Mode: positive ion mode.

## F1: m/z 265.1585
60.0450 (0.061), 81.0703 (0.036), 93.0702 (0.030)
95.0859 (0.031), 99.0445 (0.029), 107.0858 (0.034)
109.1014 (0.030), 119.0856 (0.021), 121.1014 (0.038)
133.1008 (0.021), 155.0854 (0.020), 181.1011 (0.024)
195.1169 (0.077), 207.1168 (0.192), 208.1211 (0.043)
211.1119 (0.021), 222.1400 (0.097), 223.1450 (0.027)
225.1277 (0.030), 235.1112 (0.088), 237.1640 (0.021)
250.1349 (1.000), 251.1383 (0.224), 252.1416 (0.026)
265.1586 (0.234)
Tentative composition C19H21O+. (p = 0.79). RT = 247 s.
Annotated peaks: 265.1586 precursor | 250.1349 C18H18O+• | 235.1112 C17H15O+ loss of C2H6 | 207.1168 C16H15+ loss of C3H6O | 195.1169 C15H15+ loss of C4H6O

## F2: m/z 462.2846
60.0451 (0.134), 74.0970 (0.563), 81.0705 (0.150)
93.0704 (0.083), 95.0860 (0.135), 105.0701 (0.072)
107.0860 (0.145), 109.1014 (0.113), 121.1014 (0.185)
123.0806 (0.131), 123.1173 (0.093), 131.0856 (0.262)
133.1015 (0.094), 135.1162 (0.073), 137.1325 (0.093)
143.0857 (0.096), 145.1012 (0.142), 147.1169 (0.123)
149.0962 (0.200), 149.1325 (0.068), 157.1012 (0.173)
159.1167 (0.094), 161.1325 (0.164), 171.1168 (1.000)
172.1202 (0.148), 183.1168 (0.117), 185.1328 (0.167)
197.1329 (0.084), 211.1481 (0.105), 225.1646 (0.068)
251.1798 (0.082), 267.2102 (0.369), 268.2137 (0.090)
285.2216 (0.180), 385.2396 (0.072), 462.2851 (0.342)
Ion formula C26H40NO6+; adduct and structure open. (p = 0.99). RT = 245 s.
Annotated peaks: 462.2851 precursor | 285.2216 C20H29O+ loss of C6H11NO5 | 267.2102 C20H27+ loss of C6H13NO6 | 251.1798 C19H23+ | 225.1646 C17H21+ | 211.1481 C16H19+ | 197.1329 C15H17+ | 183.1168 C14H15+ | 149.0962 C10H13O+ | 143.0857 C11H11+ | 137.1325 C10H17+ | 123.0806 C8H11O+ | 109.1014 C8H13+ | 107.0860 C8H11+ | 105.0701 C8H9+ | 95.0860 C7H11+ | 93.0704 C7H9+ | 81.0705 C6H9+

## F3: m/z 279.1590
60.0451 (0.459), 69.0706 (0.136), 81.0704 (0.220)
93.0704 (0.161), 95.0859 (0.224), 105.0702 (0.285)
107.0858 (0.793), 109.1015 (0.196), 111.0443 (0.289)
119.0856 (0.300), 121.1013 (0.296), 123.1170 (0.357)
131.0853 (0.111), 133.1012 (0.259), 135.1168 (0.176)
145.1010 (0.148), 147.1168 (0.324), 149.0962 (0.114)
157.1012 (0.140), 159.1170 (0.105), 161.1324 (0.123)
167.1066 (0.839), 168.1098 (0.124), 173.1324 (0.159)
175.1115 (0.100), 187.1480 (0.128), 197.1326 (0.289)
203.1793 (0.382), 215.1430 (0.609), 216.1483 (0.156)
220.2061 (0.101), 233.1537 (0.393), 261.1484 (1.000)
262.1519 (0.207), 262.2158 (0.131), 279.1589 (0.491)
Likely formula C16H22O4 ([M+H]+, ion C16H23O4+). (p = 0.95). RT = 244 s.
Annotated peaks: 279.1589 precursor | 261.1484 C16H21O3+ loss of H2O | 233.1537 C15H21O2+ loss of CH2O2 | 215.1430 C15H19O+ loss of CH2O2 + H2O | 197.1326 C15H17+ loss of CH6O4 | 187.1480 C14H19+ loss of C2H4O4 | 175.1115 C12H15O+ loss of C4H8O3 | 167.1066 C10H15O2+ loss of C6H8O2 | 149.0962 C10H13O+ loss of C6H10O3 | 119.0856 C9H11+ loss of C7H12O4 | 111.0443 C6H7O2+ loss of C10H16O2 | 109.1015 C8H13+ loss of C8H10O4 | 107.0858 C8H11+ loss of C8H12O4 | 105.0702 C8H9+ loss of C8H14O4 | 95.0859 C7H11+ loss of C9H12O4 | 93.0704 C7H9+ loss of C9H14O4 | 81.0704 C6H9+ loss of C10H14O4 | 69.0706 C5H9+

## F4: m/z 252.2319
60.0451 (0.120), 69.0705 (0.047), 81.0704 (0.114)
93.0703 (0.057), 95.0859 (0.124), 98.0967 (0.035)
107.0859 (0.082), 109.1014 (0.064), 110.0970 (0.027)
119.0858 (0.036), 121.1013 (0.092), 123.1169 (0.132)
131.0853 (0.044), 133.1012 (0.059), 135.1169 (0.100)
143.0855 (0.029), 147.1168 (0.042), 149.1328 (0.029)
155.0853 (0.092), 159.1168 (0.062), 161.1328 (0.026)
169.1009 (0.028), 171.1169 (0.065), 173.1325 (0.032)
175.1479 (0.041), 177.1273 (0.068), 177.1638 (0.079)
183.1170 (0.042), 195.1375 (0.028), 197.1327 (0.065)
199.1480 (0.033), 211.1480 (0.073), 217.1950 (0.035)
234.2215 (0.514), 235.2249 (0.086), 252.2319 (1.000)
Ion formula C16H30NO+; adduct and structure open. (p = 0.95). RT = 242 s.
Annotated peaks: 252.2319 precursor | 234.2215 C16H28N+ loss of H2O | 217.1950 C16H25+ loss of H2O + NH3 | 177.1638 C13H21+ loss of C3H9NO | 175.1479 C13H19+ loss of C3H11NO | 119.0858 C9H11+ loss of C7H19NO | 110.0970 C7H12N+ loss of C9H18O | 109.1014 C8H13+ loss of C8H17NO | 107.0859 C8H11+ loss of C8H19NO | 98.0967 C6H12N+ loss of C10H18O | 95.0859 C7H11+ loss of C9H19NO | 93.0703 C7H9+ loss of C9H21NO | 81.0704 C6H9+ loss of C10H21NO | 69.0705 C5H9+ loss of C11H21NO | 60.0451 C2H6NO+ loss of C14H24

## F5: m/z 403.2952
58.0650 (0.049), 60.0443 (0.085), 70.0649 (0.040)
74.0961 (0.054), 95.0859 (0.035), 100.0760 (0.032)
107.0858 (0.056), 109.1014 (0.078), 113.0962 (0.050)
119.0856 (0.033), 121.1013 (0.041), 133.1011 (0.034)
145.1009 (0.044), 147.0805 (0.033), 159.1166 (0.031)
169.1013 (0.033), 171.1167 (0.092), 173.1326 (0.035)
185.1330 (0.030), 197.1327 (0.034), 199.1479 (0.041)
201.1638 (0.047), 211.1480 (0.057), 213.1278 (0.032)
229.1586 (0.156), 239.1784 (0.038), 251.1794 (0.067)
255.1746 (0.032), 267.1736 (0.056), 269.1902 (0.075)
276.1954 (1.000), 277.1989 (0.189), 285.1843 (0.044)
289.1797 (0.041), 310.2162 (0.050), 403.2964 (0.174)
Ion formula C24H39N2O3+; adduct and structure open. This ion alone may not settle the call. (p = 0.93). RT = 244 s.
Annotated peaks: 403.2964 precursor | 310.2162 C21H28NO+ loss of C3H11NO2 | 289.1797 C18H25O3+ loss of C6H14N2 | 285.1843 C19H25O2+ loss of C5H14N2O | 276.1954 C17H26NO2+ loss of C7H13NO | 269.1902 C19H25O+ loss of C5H14N2O2 | 229.1586 C16H21O+ loss of C8H18N2O2 | 211.1480 C16H19+ loss of C8H20N2O3 | 201.1638 C15H21+ | 199.1479 C15H19+ | 113.0962 C7H13O+ | 109.1014 C8H13+ | 107.0858 C8H11+ | 74.0961 C4H12N+ | 60.0443 C2H6NO+ | 58.0650 C3H8N+

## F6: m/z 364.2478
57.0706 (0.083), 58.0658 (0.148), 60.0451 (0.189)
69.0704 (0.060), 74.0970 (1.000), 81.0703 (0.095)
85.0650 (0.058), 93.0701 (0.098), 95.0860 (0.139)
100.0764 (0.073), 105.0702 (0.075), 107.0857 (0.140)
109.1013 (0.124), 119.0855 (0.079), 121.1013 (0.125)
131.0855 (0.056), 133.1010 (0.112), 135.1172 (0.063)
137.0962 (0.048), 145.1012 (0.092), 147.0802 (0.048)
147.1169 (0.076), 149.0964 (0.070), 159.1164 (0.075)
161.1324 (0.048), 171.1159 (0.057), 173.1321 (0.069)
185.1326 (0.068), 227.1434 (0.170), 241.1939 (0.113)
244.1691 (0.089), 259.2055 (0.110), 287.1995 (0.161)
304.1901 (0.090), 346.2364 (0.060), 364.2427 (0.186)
Ion formula C21H34NO4+; adduct and structure open. (p = 1.00). RT = 236 s.
Annotated peaks: 304.1901 C18H26NO3+ loss of C3H8O | 259.2055 C18H27O+ loss of C3H7NO3 | 244.1691 C16H22NO+ loss of C5H12O3 | 149.0964 C10H13O+ | 147.0802 C10H11O+ | 137.0962 C9H13O+ | 119.0855 C9H11+ | 109.1013 C8H13+ | 107.0857 C8H11+ | 105.0702 C8H9+ | 95.0860 C7H11+ | 93.0701 C7H9+ | 85.0650 C5H9O+ | 81.0703 C6H9+ | 69.0704 C5H9+ | 57.0706 C4H9+

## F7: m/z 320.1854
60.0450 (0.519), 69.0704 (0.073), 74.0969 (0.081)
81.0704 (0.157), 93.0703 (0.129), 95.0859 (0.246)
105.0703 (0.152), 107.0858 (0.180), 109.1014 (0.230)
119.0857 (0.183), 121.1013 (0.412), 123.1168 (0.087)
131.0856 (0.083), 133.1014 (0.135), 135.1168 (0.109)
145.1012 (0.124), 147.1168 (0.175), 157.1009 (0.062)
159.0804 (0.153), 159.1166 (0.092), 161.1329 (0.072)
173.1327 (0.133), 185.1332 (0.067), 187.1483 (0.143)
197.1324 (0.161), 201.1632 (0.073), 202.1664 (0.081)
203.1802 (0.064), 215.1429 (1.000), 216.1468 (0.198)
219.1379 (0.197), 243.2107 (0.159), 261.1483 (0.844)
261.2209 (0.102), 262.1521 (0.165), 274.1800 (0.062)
Ion formula C18H26NO4+; adduct and structure open. (p = 0.98). RT = 244 s.
Annotated peaks: 274.1800 C17H24NO2+ loss of CH2O2 | 261.1483 C16H21O3+ loss of C2H5NO | 219.1379 C14H19O2+ loss of C4H7NO2 | 215.1429 C15H19O+ loss of C3H7NO3 | 203.1802 C15H23+ loss of C3H3NO4 | 201.1632 C15H21+ loss of C3H5NO4 | 197.1324 C15H17+ loss of C3H9NO4 | 187.1483 C14H19+ loss of C4H7NO4 | 159.0804 C11H11O+ loss of C7H15NO3 | 119.0857 C9H11+ | 109.1014 C8H13+ | 107.0858 C8H11+ | 105.0703 C8H9+ | 95.0859 C7H11+ | 93.0703 C7H9+ | 81.0704 C6H9+ | 74.0969 C4H12N+ | 69.0704 C5H9+ | 60.0450 C2H6NO+

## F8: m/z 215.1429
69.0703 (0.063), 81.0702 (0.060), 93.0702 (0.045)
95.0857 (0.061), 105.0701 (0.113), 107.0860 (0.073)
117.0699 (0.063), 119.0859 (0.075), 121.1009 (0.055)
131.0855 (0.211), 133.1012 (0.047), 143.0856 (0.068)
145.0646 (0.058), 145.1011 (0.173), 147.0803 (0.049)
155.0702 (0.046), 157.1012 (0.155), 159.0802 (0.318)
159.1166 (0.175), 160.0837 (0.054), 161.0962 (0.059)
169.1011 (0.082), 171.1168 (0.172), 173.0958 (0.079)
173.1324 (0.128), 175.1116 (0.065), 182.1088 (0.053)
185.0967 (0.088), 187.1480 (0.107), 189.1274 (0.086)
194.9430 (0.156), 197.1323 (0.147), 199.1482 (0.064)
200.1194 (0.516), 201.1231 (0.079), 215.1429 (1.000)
Ion formula C15H19O+; adduct and structure open. (p = 1.00) Co-elutes with F3, which gives this ion as a fragment: possibly formed in the source. RT = 243 s.
Annotated peaks: 215.1429 precursor | 200.1194 C14H16O+• | 197.1323 C15H17+ loss of H2O | 189.1274 C13H17O+ loss of C2H2 | 187.1480 C14H19+ loss of CO | 185.0967 C13H13O+ loss of C2H6 | 182.1088 C14H14+• | 175.1116 C12H15O+ loss of C3H4 | 173.0958 C12H13O+ loss of C3H6 | 169.1011 C13H13+ loss of C2H6O | 161.0962 C11H13O+ loss of C4H6 | 159.0802 C11H11O+ loss of C4H8 | 147.0803 C10H11O+ loss of C5H8 | 145.0646 C10H9O+ loss of C5H10 | 143.0856 C11H11+ loss of C4H8O | 119.0859 C9H11+ loss of C6H8O | 117.0699 C9H9+ loss of C6H10O | 107.0860 C8H11+ loss of C7H8O | 105.0701 C8H9+ loss of C7H10O | 95.0857 C7H11+ loss of C8H8O | 93.0702 C7H9+ loss of C8H10O | 81.0702 C6H9+ loss of C9H10O | 69.0703 C5H9+ loss of C10H10O

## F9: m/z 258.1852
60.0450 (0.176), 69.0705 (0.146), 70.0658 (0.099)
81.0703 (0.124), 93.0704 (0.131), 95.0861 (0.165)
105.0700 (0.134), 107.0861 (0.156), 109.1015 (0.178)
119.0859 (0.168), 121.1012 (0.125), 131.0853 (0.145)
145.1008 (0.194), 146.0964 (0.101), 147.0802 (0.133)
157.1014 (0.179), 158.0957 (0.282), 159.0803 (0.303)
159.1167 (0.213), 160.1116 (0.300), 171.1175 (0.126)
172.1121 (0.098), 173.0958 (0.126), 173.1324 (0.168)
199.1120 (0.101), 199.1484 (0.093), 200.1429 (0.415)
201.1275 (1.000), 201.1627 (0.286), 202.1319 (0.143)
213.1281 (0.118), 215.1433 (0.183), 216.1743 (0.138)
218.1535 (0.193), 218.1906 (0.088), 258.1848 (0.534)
Ion formula C17H24NO+; adduct and structure open. (p = 1.00). RT = 235 s.
Annotated peaks: 258.1848 precursor | 218.1535 C14H20NO+ loss of C3H4 | 216.1743 C15H22N+ loss of C2H2O | 215.1433 C15H19O+ loss of C2H5N | 213.1281 C15H17O+ loss of C2H7N | 201.1275 C14H17O+ loss of C3H7N | 200.1429 C14H18N+ loss of C3H6O | 199.1484 C15H19+ loss of C2H5NO | 199.1120 C14H15O+ loss of C3H9N | 173.0958 C12H13O+ loss of C5H11N | 172.1121 C12H14N+ loss of C5H10O | 160.1116 C11H14N+ loss of C6H10O | 159.0803 C11H11O+ loss of C6H13N | 158.0957 C11H12N+ loss of C6H12O | 147.0802 C10H11O+ loss of C7H13N | 146.0964 C10H12N+ loss of C7H12O | 119.0859 C9H11+ loss of C8H13NO | 109.1015 C8H13+ loss of C9H11NO | 107.0861 C8H11+ loss of C9H13NO | 105.0700 C8H9+ loss of C9H15NO | 95.0861 C7H11+ loss of C10H13NO | 93.0704 C7H9+ loss of C10H15NO | 81.0703 C6H9+ loss of C11H15NO | 70.0658 C4H8N+ loss of C13H16O | 69.0705 C5H9+ loss of C12H15NO | 60.0450 C2H6NO+ loss of C15H18
Candidates for C17H23NO [M+H]+, with the chance of each: Dextrorphan, CN1CCC23CCCCC2C1Cc1ccc(O)cc13, p=44% | something else, p=56%

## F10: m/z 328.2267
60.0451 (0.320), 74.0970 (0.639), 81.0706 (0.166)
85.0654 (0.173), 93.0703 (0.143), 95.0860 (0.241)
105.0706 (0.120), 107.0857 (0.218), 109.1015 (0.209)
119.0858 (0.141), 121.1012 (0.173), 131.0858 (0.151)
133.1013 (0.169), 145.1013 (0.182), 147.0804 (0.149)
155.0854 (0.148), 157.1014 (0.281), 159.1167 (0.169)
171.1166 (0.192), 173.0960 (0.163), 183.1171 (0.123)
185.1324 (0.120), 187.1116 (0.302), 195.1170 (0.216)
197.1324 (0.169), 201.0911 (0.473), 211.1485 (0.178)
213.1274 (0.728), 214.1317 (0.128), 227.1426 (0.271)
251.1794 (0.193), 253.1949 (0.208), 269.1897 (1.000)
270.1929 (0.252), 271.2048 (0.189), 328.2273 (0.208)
Ion formula C21H30NO2+; adduct and structure open. This ion alone may not settle the call. (p = 0.97). RT = 240 s.
Annotated peaks: 328.2273 precursor | 269.1897 C19H25O+ loss of C2H5NO | 253.1949 C19H25+ loss of C2H5NO2 | 251.1794 C19H23+ loss of C2H7NO2 | 227.1426 C16H19O+ loss of C5H11NO | 213.1274 C15H17O+ loss of C6H13NO | 211.1485 C16H19+ loss of C5H11NO2 | 201.0911 C13H13O2+ loss of C8H17N | 197.1324 C15H17+ loss of C6H13NO2 | 195.1170 C15H15+ loss of C6H15NO2 | 187.1116 C13H15O+ loss of C8H15NO | 183.1171 C14H15+ loss of C7H15NO2 | 173.0960 C12H13O+ loss of C9H17NO | 155.0854 C12H11+ loss of C9H19NO2 | 147.0804 C10H11O+ loss of C11H19NO | 119.0858 C9H11+ | 109.1015 C8H13+ | 107.0857 C8H11+ | 105.0706 C8H9+ | 95.0860 C7H11+ | 93.0703 C7H9+ | 85.0654 C5H9O+ | 81.0706 C6H9+ | 74.0970 C4H12N+ | 60.0451 C2H6NO+

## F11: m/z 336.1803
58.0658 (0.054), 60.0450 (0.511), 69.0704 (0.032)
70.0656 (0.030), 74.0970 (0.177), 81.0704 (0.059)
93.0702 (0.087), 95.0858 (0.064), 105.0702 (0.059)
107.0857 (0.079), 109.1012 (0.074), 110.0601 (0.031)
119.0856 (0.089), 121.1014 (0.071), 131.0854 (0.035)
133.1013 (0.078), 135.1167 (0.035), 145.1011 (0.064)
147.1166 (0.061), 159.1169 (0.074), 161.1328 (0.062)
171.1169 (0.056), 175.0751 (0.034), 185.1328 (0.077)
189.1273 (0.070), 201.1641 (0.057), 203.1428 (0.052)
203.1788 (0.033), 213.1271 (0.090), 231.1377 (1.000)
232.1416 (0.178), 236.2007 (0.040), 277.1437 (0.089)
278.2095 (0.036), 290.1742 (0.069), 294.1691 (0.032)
Ion formula C18H26NO5+; adduct and structure open. (p = 0.96). RT = 237 s.
Annotated peaks: 277.1437 C16H21O4+ loss of C2H5NO | 236.2007 C15H26NO+ loss of C3O4 | 231.1377 C15H19O2+ loss of C3H7NO3 | 213.1271 C15H17O+ loss of C3H9NO4 | 203.1428 C14H19O+ loss of C4H7NO4 | 201.1641 C15H21+ loss of C3H5NO5 | 189.1273 C13H17O+ loss of C5H9NO4 | 119.0856 C9H11+ | 109.1012 C8H13+ | 107.0857 C8H11+ | 105.0702 C8H9+ | 95.0858 C7H11+ | 93.0702 C7H9+ | 81.0704 C6H9+ | 74.0970 C4H12N+ | 60.0450 C2H6NO+ | 58.0658 C3H8N+

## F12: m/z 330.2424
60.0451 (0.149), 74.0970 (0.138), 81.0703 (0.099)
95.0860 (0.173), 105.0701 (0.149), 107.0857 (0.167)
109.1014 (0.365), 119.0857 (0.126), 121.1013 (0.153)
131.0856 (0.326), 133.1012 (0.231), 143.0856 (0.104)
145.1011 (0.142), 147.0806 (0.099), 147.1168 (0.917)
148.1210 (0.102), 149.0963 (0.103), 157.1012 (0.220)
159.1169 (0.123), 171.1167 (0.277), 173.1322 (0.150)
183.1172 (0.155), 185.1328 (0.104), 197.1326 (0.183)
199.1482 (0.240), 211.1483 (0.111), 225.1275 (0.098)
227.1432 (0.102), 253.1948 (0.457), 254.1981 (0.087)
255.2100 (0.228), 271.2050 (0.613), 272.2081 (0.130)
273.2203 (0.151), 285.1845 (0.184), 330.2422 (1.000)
Ion formula C21H32NO2+; adduct and structure open. (p = 0.96). RT = 247 s.
Annotated peaks: 330.2422 precursor | 285.1845 C19H25O2+ loss of C2H7N | 271.2050 C19H27O+ loss of C2H5NO | 255.2100 C19H27+ loss of C2H5NO2 | 253.1948 C19H25+ loss of C2H7NO2 | 227.1432 C16H19O+ loss of C5H13NO | 211.1483 C16H19+ loss of C5H13NO2 | 199.1482 C15H19+ loss of C6H13NO2 | 197.1326 C15H17+ loss of C6H15NO2 | 183.1172 C14H15+ loss of C7H17NO2 | 149.0963 C10H13O+ loss of C11H19NO | 147.0806 C10H11O+ loss of C11H21NO | 143.0856 C11H11+ loss of C10H21NO2 | 119.0857 C9H11+ | 109.1014 C8H13+ | 107.0857 C8H11+ | 105.0701 C8H9+ | 95.0860 C7H11+ | 81.0703 C6H9+ | 74.0970 C4H12N+ | 60.0451 C2H6NO+

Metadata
Source given for the study: environmental samples
Acquired on: Q Exactive HF
Preparation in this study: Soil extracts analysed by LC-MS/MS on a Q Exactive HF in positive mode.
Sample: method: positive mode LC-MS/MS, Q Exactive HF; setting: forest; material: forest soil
Title: Tuebingen Forest Soil Meta-Metabolome
Tags: Soil, Meta-Metabolome
